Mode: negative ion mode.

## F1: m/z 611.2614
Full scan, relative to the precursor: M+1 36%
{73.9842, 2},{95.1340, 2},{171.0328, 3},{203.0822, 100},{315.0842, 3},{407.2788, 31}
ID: No annotation. RT 186 s. Collision energy 30.

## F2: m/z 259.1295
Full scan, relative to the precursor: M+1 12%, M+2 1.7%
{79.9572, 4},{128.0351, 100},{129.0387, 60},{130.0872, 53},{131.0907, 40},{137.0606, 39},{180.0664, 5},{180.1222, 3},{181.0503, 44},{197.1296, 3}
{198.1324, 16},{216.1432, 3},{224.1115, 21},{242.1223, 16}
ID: Likely formula C11H20N2O5 ([M-H]-, ion C11H19N2O5-). Class: Carboxylic acids and derivatives. RT 185 s. Collision energy 30.
Ranked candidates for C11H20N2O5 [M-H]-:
gamma-Glu-Ile, CCC(C)C(NC(=O)CCC(N)C(=O)O)C(=O)O: 0.10
gamma-Glutamylleucine, CC(C)CC(NC(=O)CCC(N)C(=O)O)C(=O)O: 0.07
2-[[(4S)-4-amino-4-carboxybutanoyl]amino]hexanoic acid, CCCCC(NC(=O)CCC(N)C(=O)O)C(=O)O: 0.06
other: 0.77
Assigned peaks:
m/z 128.0351 C5H6NO3-
m/z 130.0872 C6H12NO2-
m/z 137.0606 C8H9O2-
m/z 180.0664 C9H10NO3- loss of C2H9NO2
m/z 181.0503 C9H9O4- loss of C2H10N2O

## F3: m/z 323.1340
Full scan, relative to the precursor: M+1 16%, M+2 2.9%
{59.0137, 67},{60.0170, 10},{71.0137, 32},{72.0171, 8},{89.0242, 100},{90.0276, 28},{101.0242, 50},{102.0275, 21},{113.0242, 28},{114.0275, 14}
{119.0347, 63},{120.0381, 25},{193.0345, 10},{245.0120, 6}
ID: The ion is C13H23O9-. RT 186 s. Collision energy 30.
Assigned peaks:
m/z 59.0137 C2H3O2-
m/z 71.0137 C3H3O2-
m/z 89.0242 C3H5O3-
m/z 101.0242 C4H5O3-
m/z 113.0242 C5H5O3-
m/z 119.0347 C4H7O4-
m/z 193.0345 C6H9O7-

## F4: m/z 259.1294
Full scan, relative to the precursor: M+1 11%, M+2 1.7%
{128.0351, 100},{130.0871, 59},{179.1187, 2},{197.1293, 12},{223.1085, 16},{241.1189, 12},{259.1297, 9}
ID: The ion is C11H19N2O5-. Class: Carboxylic acids and derivatives. RT 184 s. Collision energy 30.
Assigned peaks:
m/z 128.0351 C5H6NO3-
m/z 130.0871 C6H12NO2-
m/z 197.1293 C10H17N2O2- loss of CH2O3
m/z 223.1085 C11H15N2O3- loss of 2 H2O
m/z 241.1189 C11H17N2O4- loss of H2O
m/z 259.1297 C11H19N2O5- (precursor)

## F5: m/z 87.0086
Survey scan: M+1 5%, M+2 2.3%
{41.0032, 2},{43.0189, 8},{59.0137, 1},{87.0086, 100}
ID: The ion is C3H3O3-. RT 187 s. Collision energy 30.
Assigned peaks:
m/z 41.0032 C2HO- loss of CH2O2
m/z 43.0189 C2H3O- loss of CO2
m/z 59.0137 C2H3O2- loss of CO
m/z 87.0086 C3H3O3- (precursor)

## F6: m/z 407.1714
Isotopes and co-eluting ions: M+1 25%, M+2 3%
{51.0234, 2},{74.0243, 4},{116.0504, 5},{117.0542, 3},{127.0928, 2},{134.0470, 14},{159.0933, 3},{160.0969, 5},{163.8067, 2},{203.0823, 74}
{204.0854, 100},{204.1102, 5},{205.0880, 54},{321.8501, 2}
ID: The ion is C22H23N4O4-. Class: Indoles and derivatives. Another ion of the same compound would help confirm this. RT 186 s. Collision energy 30.
Assigned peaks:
m/z 116.0504 C8H6N-
m/z 160.0969 C7H14NO3-
m/z 203.0823 C11H11N2O2-

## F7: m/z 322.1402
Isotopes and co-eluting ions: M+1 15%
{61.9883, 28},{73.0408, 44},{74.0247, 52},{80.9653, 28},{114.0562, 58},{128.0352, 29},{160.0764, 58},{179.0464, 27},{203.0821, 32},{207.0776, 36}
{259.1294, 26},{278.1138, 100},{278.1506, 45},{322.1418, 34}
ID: The ion is C15H20N3O5-. RT 185 s. Collision energy 30.
Assigned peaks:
m/z 73.0408 C2H5N2O-
m/z 74.0247 C2H4NO2-
m/z 114.0562 C5H8NO2-
m/z 128.0352 C5H6NO3-
m/z 160.0764 C10H10NO-
m/z 179.0464 C8H7N2O3-
m/z 203.0821 C11H11N2O2-
m/z 207.0776 C10H11N2O3-
m/z 278.1138 C13H16N3O4- loss of C2H4O
m/z 278.1506 C14H20N3O3- loss of CO2
m/z 322.1418 C15H20N3O5- (precursor)

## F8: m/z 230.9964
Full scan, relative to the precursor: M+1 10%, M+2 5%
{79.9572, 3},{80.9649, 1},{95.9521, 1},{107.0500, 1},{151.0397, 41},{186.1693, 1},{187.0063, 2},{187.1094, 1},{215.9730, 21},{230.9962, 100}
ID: Likely formula C8H8O6S ([M-H]-, ion C8H7O6S-). RT 185 s. Collision energy 30.
Ranked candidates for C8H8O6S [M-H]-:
2-[4-(sulfooxy)phenyl]acetic acid, O=C(O)Cc1ccc(OS(=O)(=O)O)cc1: 0.35
3-Hydroxyphenylaceitic acid sulfate, O=C(O)Cc1cccc(OS(=O)(=O)O)c1: 0.04
other: 0.61
Assigned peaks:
m/z 151.0397 C8H7O3- loss of SO3
m/z 187.0063 C7H7O4S- loss of CO2
m/z 215.9730 C7H4O6S-•
m/z 230.9962 C8H7O6S- (precursor)

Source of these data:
Species: Mus musculus
Instrument: Thermo Orbitrap Exploris 120
Preparation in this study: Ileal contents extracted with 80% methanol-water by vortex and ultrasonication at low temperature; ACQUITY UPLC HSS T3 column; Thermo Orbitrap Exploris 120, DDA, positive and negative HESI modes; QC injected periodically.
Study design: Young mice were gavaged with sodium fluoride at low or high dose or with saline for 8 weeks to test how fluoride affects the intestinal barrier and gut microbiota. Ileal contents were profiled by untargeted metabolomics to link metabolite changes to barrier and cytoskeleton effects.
Dose: 12 mg/kg
Extract: 80% methanol-water
Treatment: sodium fluoride (gavage)
Strain: C57BL/6J
Material: ileal contents
Time: 8 weeks
Data set: High fluoride exposure disrupts the intestinal microbiota and induces intestinal barrier damage
